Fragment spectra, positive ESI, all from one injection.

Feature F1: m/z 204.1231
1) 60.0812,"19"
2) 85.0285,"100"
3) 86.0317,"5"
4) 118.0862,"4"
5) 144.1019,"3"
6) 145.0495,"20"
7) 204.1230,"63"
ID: [M]+ of Acetylcarnitine (C9H18NO4); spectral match. CC(=O)OC(CC(=O)O)C[N+](C)(C)C Shorthand CAR 2:0. (Fatty Acyls). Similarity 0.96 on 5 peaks. Observed at 0.3 min.
Annotated peaks: 204.1230 C9H18NO4+ precursor; 145.0495 C6H9O4+ loss of C3H9N; 144.1019 C7H14NO2+ loss of C2H4O2; 85.0285 C4H5O2+ acylcarnitine marker; 60.0812 C3H10N+ protonated trimethylamine

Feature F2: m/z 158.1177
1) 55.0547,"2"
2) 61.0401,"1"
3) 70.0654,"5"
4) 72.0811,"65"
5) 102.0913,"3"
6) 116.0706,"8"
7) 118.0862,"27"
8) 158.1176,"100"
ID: Ion formula probably C8H16NO2+. Observed at 0.3 min.
Annotated peaks: 158.1176 C8H16NO2+ precursor; 118.0862 C5H12NO2+ loss of C3H4; 116.0706 C5H10NO2+ loss of C3H6; 102.0913 C5H12NO+ loss of C3H4O; 72.0811 C4H10N+ loss of C4H6O2; 70.0654 C4H8N+ loss of C4H8O2

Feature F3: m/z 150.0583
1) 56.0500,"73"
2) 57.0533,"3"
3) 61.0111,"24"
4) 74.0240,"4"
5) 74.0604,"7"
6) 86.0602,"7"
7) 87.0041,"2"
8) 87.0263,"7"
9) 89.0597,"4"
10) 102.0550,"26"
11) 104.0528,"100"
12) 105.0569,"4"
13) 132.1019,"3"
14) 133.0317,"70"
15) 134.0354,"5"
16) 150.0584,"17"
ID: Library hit: Methionine; C5H11NO2S; [M+H]+; CSCCC(N)C(=O)O. Class: Carboxylic acids and derivatives. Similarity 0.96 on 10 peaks. Observed at 0.3 min.
Annotated peaks: 150.0584 C5H12NO2S+ precursor; 133.0317 C5H9O2S+ loss of NH3; 104.0528 C4H10NS+ loss of CH2O2; 102.0550 C4H8NO2+ loss of CH4S; 87.0263 C4H7S+ loss of CH5NO2; 74.0604 C3H8NO+ loss of C2H4OS; 74.0240 C2H4NO2+ loss of C3H8S; 61.0111 C2H5S+ loss of C3H7NO2; 56.0500 C3H6N+ loss of C2H6O2S

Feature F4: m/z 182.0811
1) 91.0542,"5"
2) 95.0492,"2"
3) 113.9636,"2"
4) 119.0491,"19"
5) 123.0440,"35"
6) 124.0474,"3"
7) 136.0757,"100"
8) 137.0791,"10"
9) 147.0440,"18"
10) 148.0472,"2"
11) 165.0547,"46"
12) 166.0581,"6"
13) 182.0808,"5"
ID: Level 2: Tyrosine | C9H11NO3 | [M+H]+ | NC(Cc1ccc(O)cc1)C(=O)O. (Organic acids and derivatives / Carboxylic acids and derivatives). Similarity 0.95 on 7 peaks. Observed at 0.4 min.
Annotated peaks: 182.0808 C9H12NO3+ precursor; 165.0547 C9H9O3+ loss of NH3; 147.0440 C9H7O2+ loss of H2O + NH3; 136.0757 C8H10NO+ loss of CH2O2; 123.0440 C7H7O2+ loss of C2H5NO; 119.0491 C8H7O+ loss of CH5NO2; 95.0492 C6H7O+ loss of C3H5NO2; 91.0542 C7H7+ loss of C2H5NO3

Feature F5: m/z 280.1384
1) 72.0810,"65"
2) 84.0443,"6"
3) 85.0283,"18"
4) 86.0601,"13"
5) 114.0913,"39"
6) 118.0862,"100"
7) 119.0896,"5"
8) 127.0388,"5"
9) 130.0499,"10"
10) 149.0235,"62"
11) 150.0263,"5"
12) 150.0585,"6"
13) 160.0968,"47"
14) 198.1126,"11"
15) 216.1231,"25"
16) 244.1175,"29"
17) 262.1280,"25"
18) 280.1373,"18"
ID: Likely formula C11H21NO7 ([M+H]+, ion C11H22NO7+). Class: Carboxylic acids and derivatives. Observed at 0.4 min.
Annotated peaks: 280.1373 C11H22NO7+ precursor; 262.1280 C11H20NO6+ loss of H2O; 244.1175 C11H18NO5+ loss of 2 H2O; 216.1231 C10H18NO4+ loss of CH2O2 + H2O; 198.1126 C10H16NO3+ loss of CH6O4; 160.0968 C7H14NO3+; 149.0235 C8H5O3+; 130.0499 C5H8NO3+; 127.0388 C6H7O3+; 118.0862 C5H12NO2+; 114.0913 C6H12NO+; 86.0601 C4H8NO+; 85.0283 C4H5O2+; 84.0443 C4H6NO+; 72.0810 C4H10N+
Chance of each structure for C11H21NO7 [M+H]+: CC(C)C(NC(C=O)C(O)C(O)C(O)CO)C(=O)O (14%); N-(1-deoxy-fructopyranos-1-yl)-valine betaine, CC(C)C(NCC1(O)OCC(O)C(O)C1O)C(=O)O (10%); CC(C)C(NCC(=O)C(O)C(O)C(O)CO)C(=O)O (7%); N-(1-Deoxy-1-fructosyl)valine, CC(C)C(NCC1(O)OC(CO)C(O)C1O)C(=O)O (5%); CC(C)C(NC1OC(CO)C(O)C(O)C1O)C(=O)O (4%); other (60%)

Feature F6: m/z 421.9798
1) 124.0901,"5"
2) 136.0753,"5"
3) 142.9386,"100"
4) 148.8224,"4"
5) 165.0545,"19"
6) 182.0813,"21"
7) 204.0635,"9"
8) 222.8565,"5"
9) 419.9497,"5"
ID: No annotation. Observed at 0.4 min.

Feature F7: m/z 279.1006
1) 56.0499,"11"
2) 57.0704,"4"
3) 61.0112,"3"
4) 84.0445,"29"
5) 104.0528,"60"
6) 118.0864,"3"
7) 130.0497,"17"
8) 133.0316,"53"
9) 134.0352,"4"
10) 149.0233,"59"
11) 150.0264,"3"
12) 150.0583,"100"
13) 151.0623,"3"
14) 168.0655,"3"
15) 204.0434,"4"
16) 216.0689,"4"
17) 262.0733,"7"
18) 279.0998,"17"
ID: Level 3: C10H18N2O5S | [M+H]+ | gamma-Glutamylmethionine or isomer | CSCCC(N=C(O)CCC(N)C(=O)O)C(=O)O. Compound class: Carboxylic acids and derivatives. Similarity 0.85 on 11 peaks. Observed at 0.5 min.
Annotated peaks: 279.0998 C10H19N2O5S+ precursor; 262.0733 C10H16NO5S+ loss of NH3; 216.0689 C9H14NO3S+ loss of CH5NO2; 168.0655 C8H10NO3+; 150.0583 C5H12NO2S+; 133.0316 C5H9O2S+; 130.0497 C5H8NO3+; 104.0528 C4H10NS+; 84.0445 C4H6NO+; 61.0112 C2H5S+; 56.0499 C3H6N+

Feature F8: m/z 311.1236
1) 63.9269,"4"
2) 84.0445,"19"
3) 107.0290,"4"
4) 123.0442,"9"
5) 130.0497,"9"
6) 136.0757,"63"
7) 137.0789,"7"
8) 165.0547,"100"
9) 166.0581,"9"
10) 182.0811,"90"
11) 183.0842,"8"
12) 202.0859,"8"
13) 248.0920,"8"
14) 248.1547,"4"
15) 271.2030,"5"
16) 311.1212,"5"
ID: Putatively Glutamyltyrosine (C14H18N2O6, [M+H]+): NC(CCC(O)=NC(Cc1ccc(O)cc1)C(=O)O)C(=O)O. (Carboxylic acids and derivatives). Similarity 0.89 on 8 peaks. Observed at 0.5 min.
Annotated peaks: 311.1212 C14H19N2O6+ precursor; 248.0920 C13H14NO4+ loss of CH5NO2; 202.0859 C12H12NO2+; 182.0811 C9H12NO3+; 165.0547 C9H9O3+; 136.0757 C8H10NO+ tyrosine immonium; 130.0497 C5H8NO3+; 123.0442 C7H7O2+; 84.0445 C4H6NO+

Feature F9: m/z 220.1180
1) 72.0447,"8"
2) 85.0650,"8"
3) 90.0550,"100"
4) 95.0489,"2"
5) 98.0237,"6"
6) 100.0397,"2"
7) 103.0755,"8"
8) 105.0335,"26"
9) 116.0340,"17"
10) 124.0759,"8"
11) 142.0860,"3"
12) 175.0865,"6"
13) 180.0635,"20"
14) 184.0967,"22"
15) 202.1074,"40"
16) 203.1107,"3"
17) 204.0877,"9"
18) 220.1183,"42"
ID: Tentative: pantothenic acid (C9H17NO5, [M+H]+), C(=O)(NCCC(=O)O)C(O)C(C)(C)CO, or a close isomer. Compound class: Organic oxygen compounds / Organooxygen compounds. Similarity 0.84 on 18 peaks. Observed at 0.5 min.
Annotated peaks: 220.1183 C9H18NO5+ precursor; 202.1074 C9H16NO4+ loss of H2O; 184.0967 C9H14NO3+ loss of 2 H2O; 142.0860 C7H12NO2+ loss of C2H6O3; 124.0759 C7H10NO+ loss of C2H8O4; 116.0340 C4H6NO3+; 103.0755 C5H11O2+; 100.0397 C4H6NO2+; 98.0237 C4H4NO2+; 95.0489 C6H7O+; 90.0550 C3H8NO2+; 85.0650 C5H9O+; 72.0447 C3H6NO+

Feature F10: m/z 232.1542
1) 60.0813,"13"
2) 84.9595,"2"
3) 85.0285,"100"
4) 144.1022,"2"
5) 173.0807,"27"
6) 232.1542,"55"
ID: [M+H]+ of CAR 4:0, C11H21NO4 (rule-based lipid annotation). Observed at 0.6 min.
Annotated peaks: 232.1542 C11H22NO4+ precursor; 173.0807 C8H13O4+ loss of C3H9N; 85.0285 C4H5O2+; 60.0813 C3H10N+

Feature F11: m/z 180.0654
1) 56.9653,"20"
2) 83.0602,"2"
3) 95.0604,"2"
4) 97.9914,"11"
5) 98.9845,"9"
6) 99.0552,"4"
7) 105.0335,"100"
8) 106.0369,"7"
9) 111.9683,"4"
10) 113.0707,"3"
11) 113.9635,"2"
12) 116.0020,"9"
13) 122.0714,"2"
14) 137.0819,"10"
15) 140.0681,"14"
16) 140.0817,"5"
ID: Ion formula C9H10NO3+; adduct and structure open. Class: Benzene and substituted derivatives. Observed at 0.8 min.
Annotated peaks: 105.0335 C7H5O+ loss of C2H5NO2

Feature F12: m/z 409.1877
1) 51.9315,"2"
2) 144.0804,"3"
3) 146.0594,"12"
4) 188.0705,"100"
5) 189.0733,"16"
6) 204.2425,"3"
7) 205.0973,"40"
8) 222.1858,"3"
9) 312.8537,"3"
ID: Ion formula C22H25N4O4+; adduct and structure open. Class: Indoles and derivatives. Observed at 0.9 min.
Annotated peaks: 205.0973 C11H13N2O2+; 188.0705 C11H10NO2+; 146.0594 C9H8NO+
Chance of each structure for C11H12N2O2 [2M+H]+: Tryptophan, NC(Cc1c[nH]c2ccccc12)C(=O)O (30%); other (70%)

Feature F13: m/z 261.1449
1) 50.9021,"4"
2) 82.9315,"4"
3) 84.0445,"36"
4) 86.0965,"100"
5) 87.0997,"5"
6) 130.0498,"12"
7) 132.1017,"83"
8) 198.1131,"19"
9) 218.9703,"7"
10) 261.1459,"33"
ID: C11H20N2O5, seen as [M+H]+. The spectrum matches gamma-Glutamylleucine, CC(C)CC(N=C(O)CCC(N)C(=O)O)C(=O)O (MSI level 2). No standard was run, so an isomer is possible. Belongs to Organic acids and derivatives / Carboxylic acids and derivatives. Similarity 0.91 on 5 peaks. Observed at 1.0 min.
Annotated peaks: 261.1459 C11H21N2O5+ precursor; 198.1131 C10H16NO3+ loss of CH5NO2; 132.1017 C6H14NO2+; 130.0498 C5H8NO3+; 86.0965 C5H12N+; 84.0445 C4H6NO+

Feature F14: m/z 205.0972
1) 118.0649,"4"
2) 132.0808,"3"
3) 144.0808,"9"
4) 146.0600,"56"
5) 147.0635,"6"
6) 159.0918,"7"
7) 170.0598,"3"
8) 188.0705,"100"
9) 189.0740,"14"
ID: Tryptophan, C11H12N2O2, [M+H]+, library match (level 2). SMILES NC(Cc1c[nH]c2ccccc12)C(=O)O The spectrum does not separate it from O=C(O)CNCc1c[nH]c2ccccc12. Compound class: Organoheterocyclic compounds / Indoles and derivatives. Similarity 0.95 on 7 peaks. Observed at 1.0 min.
Annotated peaks: 188.0705 C11H10NO2+ loss of NH3; 170.0598 C11H8NO+ loss of H2O + NH3; 159.0918 C10H11N2+ loss of CH2O2; 146.0600 C9H8NO+ loss of C2H5NO; 144.0808 C10H10N+ loss of CH3NO2; 132.0808 C9H10N+ loss of C2H3NO2; 118.0649 C8H8N+ loss of C3H5NO2

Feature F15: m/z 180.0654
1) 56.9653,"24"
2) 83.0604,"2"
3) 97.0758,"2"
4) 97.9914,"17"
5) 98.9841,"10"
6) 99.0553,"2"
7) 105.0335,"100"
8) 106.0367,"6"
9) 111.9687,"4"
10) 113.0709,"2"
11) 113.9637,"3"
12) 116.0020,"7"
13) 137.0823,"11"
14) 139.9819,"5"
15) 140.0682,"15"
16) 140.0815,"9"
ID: Ion formula C9H10NO3+; adduct and structure open. Class: Benzene and substituted derivatives. Observed at 1.3 min.
Annotated peaks: 105.0335 C7H5O+ loss of C2H5NO2

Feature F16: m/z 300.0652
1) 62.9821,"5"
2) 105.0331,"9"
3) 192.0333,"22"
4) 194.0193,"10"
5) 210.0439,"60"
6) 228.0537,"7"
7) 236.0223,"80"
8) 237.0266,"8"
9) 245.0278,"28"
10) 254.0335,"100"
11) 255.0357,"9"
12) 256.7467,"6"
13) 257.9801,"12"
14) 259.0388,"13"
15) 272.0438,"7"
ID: Unknown. Observed at 1.4 min.

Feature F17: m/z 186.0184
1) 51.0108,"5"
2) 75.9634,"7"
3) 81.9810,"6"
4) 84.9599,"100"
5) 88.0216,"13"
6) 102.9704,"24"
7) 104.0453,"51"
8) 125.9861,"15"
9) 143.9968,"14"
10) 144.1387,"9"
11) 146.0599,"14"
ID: No confident match or formula. Observed at 1.8 min.

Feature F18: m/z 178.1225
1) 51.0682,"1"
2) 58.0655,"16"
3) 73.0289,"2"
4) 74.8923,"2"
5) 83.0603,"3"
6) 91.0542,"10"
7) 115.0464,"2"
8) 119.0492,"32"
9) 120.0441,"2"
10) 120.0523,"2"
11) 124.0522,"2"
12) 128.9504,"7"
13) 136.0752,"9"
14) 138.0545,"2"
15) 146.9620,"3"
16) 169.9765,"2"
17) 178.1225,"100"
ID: Ion formula C11H16NO+; adduct and structure open. Observed at 2.0 min.
Annotated peaks: 178.1225 C11H16NO+ precursor; 136.0752 C8H10NO+ loss of C3H6; 120.0441 C7H6NO+ loss of C4H10; 119.0492 C8H7O+ loss of C3H9N; 91.0542 C7H7+ loss of C4H9NO; 58.0655 C3H8N+
Chance of each structure for C11H16NO [M]+: (2-formylphenyl)methyl-trimethylazanium, C[N+](C)(C)Cc1ccccc1C=O (24%); trimethyl(phenacyl)azanium, C[N+](C)(C)CC(=O)c1ccccc1 (14%); (3-formylphenyl)methyl-trimethylazanium, C[N+](C)(C)Cc1cccc(C=O)c1 (10%); (4-formylphenyl)methyl-trimethylazanium, C[N+](C)(C)Cc1ccc(C=O)cc1 (6%); other (46%)

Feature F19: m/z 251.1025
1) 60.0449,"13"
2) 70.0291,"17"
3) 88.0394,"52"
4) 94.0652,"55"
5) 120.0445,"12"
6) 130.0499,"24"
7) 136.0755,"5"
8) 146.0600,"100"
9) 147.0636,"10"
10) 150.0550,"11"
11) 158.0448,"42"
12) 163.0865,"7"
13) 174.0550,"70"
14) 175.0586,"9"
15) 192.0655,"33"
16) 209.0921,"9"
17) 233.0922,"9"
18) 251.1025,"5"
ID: [M+H]+ of C12H14N2O4; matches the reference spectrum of CC(=O)NC(CC(=O)c1ccccc1N)C(=O)O. Observed at 2.0 min.
Annotated peaks: 251.1025 C12H15N2O4+ precursor; 233.0922 C12H13N2O3+ loss of H2O; 209.0921 C10H13N2O3+ loss of C2H2O; 192.0655 C10H10NO3+ loss of C2H5NO; 174.0550 C10H8NO2+ loss of C2H7NO2; 163.0865 C9H11N2O+ loss of C3H4O3; 158.0448 C6H8NO4+ loss of C6H7N; 150.0550 C8H8NO2+; 146.0600 C9H8NO+; 136.0755 C8H10NO+; 130.0499 C5H8NO3+; 120.0445 C7H6NO+; 94.0652 C6H8N+; 88.0394 C3H6NO2+; 70.0291 C3H4NO+; 60.0449 C2H6NO+

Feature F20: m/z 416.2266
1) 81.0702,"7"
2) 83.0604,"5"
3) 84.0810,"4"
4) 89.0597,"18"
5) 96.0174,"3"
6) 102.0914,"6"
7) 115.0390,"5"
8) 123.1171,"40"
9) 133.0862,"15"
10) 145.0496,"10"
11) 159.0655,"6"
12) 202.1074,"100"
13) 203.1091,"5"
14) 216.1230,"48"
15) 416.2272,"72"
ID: Likely formula C20H33NO8 ([M+H]+, ion C20H34NO8+). Observed at 2.1 min.
Annotated peaks: 416.2272 C20H34NO8+ precursor; 216.1230 C10H18NO4+; 202.1074 C9H16NO4+; 159.0655 C7H11O4+; 145.0496 C6H9O4+; 133.0862 C6H13O3+; 123.1171 C9H15+; 115.0390 C5H7O3+; 102.0914 C5H12NO+; 89.0597 C4H9O2+; 81.0702 C6H9+

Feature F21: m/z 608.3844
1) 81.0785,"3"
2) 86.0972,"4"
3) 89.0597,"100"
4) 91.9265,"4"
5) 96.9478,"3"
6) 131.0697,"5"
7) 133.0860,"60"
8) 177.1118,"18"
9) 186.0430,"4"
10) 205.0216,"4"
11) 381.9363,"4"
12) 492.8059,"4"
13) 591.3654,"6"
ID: C26H54O14, seen as [M+NH4]+; assigned to HO-PEG13-OH, OCCOCCOCCOCCOCCOCCOCCOCCOCCOCCOCCOCCOCCO. Class: Organooxygen compounds. Observed at 2.5 min.
Annotated peaks: 177.1118 C8H17O4+; 133.0860 C6H13O3+; 131.0697 C6H11O3+; 89.0597 C4H9O2+
Chance of each structure for C26H54O14 [M+NH4]+: HO-PEG13-OH, OCCOCCOCCOCCOCCOCCOCCOCCOCCOCCOCCOCCOCCO (94%); other (6%)

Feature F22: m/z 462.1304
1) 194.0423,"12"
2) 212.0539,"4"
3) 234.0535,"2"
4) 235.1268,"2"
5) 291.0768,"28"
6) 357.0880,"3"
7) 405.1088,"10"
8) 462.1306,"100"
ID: Ion formula C19H25N3NaO7S+; adduct and structure open. Observed at 2.6 min.
Annotated peaks: 462.1306 C19H25N3NaO7S+ precursor; 405.1088 C17H22N2NaO6S+ loss of C2H3NO; 357.0880 C16H18N2NaO4S+; 235.1268 C13H19N2S+; 194.0423 C7H9NNaO4+

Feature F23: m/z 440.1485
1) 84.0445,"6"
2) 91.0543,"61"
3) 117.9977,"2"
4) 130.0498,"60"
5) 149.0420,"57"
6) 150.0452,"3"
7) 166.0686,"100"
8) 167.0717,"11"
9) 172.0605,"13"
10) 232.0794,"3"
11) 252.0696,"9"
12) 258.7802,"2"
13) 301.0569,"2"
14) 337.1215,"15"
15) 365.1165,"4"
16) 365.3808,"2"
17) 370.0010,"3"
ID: Likely formula C19H25N3O7S ([M+H]+, ion C19H26N3O7S+). Class: Carboxylic acids and derivatives. Observed at 2.6 min.
Annotated peaks: 365.1165 C17H21N2O5S+ loss of C2H5NO2; 337.1215 C16H21N2O4S+; 252.0696 C12H14NO3S+; 172.0605 C7H10NO4+; 166.0686 C9H12NS+; 149.0420 C9H9S+; 130.0498 C5H8NO3+; 91.0543 C7H7+; 84.0445 C4H6NO+
Chance of each structure for C19H25N3O7S [M+H]+: CC(=O)NC(CCC(=O)NC(CSCc1ccccc1)C(=O)NCC(=O)O)C(=O)O (in silico) (22%); other (78%)

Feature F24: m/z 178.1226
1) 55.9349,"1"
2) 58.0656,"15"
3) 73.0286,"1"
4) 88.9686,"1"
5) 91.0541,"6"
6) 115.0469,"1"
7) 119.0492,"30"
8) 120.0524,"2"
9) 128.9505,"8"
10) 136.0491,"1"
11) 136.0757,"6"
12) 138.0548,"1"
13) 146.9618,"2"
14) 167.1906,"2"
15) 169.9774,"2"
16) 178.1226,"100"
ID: Ion formula C11H16NO+; adduct and structure open. Observed at 2.7 min.
Annotated peaks: 178.1226 C11H16NO+ precursor; 136.0757 C8H10NO+ loss of C3H6; 119.0492 C8H7O+ loss of C3H9N; 91.0541 C7H7+ loss of C4H9NO; 58.0656 C3H8N+
Chance of each structure for C11H16NO [M]+: (2-formylphenyl)methyl-trimethylazanium, C[N+](C)(C)Cc1ccccc1C=O (24%); trimethyl(phenacyl)azanium, C[N+](C)(C)CC(=O)c1ccccc1 (14%); (3-formylphenyl)methyl-trimethylazanium, C[N+](C)(C)Cc1cccc(C=O)c1 (10%); (4-formylphenyl)methyl-trimethylazanium, C[N+](C)(C)Cc1ccc(C=O)cc1 (6%); other (46%)

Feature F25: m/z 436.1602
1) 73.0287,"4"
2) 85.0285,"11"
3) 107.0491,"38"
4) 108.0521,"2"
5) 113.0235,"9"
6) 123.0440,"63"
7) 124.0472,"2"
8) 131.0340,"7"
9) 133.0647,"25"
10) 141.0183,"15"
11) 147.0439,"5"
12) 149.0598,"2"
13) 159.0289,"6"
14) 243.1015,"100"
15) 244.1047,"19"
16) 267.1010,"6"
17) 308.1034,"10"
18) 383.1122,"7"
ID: Likely formula C21H22O9 ([M+NH4]+, ion C21H26NO9+). Class: Isoflavonoids. Observed at 2.7 min.
Annotated peaks: 383.1122 C21H19O7+ loss of 2 H2O + NH3; 308.1034 C19H16O4+•; 267.1010 C17H15O3+; 243.1015 C15H15O3+; 159.0289 C6H7O5+; 147.0439 C9H7O2+; 141.0183 C6H5O4+; 133.0647 C9H9O+; 131.0340 C5H7O4+; 123.0440 C7H7O2+; 113.0235 C5H5O3+; 107.0491 C7H7O+; 85.0285 C4H5O2+
Chance of each structure for C21H22O9 [M+NH4]+: Equol 7-O-glucuronide, O=C(O)C1OC(Oc2ccc3c(c2)OCC(c2ccc(O)cc2)C3)C(O)C(O)C1O (27%); Equol 4'-O-glucuronide, O=C(O)C1OC(Oc2ccc(C3COc4cc(O)ccc4C3)cc2)C(O)C(O)C1O (9%); other (64%)

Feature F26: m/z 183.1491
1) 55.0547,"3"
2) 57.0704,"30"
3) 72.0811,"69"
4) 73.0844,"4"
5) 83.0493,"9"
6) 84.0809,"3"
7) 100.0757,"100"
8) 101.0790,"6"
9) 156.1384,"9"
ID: Ion formula C10H19N2O+; adduct and structure open. Observed at 2.8 min.
Annotated peaks: 156.1384 C9H18NO+ loss of HCN; 100.0757 C5H10NO+ loss of C5H9N; 83.0493 C5H7O+; 72.0811 C4H10N+; 57.0704 C4H9+

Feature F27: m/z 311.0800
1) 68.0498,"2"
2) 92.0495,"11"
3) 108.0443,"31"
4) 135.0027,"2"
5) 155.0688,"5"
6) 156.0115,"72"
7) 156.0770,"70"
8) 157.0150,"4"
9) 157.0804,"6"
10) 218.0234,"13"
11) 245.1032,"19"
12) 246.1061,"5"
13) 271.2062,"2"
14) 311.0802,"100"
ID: C12H14N4O4S, seen as [M+H]+. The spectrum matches Sulfadimethoxine, COc1cc(NS(=O)(=O)c2ccc(N)cc2)nc(OC)n1 (MSI level 2). Ambiguous: Sulfadoxine (COc1ncnc(NS(=O)(=O)c2ccc(N)cc2)c1OC) fits too. (Benzenoids / Benzene and substituted derivatives). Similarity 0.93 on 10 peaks. Observed at 3.0 min.
Annotated peaks: 311.0802 C12H15N4O4S+ precursor; 245.1032 C12H13N4O2+ loss of H2O2S; 218.0234 C6H8N3O4S+ loss of C6H7N; 156.0770 C6H10N3O2+; 156.0115 C6H6NO2S+; 108.0443 C6H6NO+; 92.0495 C6H6N+

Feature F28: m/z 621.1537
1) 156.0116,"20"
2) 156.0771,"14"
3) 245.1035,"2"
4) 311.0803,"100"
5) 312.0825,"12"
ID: Ion formula C24H29N8O8S2+; adduct and structure open. Class: Benzene and substituted derivatives. Observed at 3.1 min.
Annotated peaks: 156.0771 C6H10N3O2+; 156.0116 C6H6NO2S+

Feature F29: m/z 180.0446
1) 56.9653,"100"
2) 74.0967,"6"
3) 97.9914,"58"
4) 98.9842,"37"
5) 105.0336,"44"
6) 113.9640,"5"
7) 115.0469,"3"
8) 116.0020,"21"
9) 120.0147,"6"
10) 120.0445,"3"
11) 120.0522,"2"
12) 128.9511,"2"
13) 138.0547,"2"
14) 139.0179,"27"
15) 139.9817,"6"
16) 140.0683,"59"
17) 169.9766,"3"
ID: No annotation. Observed at 3.1 min.

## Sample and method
Source: Rattus norvegicus
Acquired on: Q Exactive
Preparation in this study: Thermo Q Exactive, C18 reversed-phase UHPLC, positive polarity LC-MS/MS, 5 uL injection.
This injection: method: C18 RP-UHPLC, Q Exactive, positive mode; material: plasma
Repository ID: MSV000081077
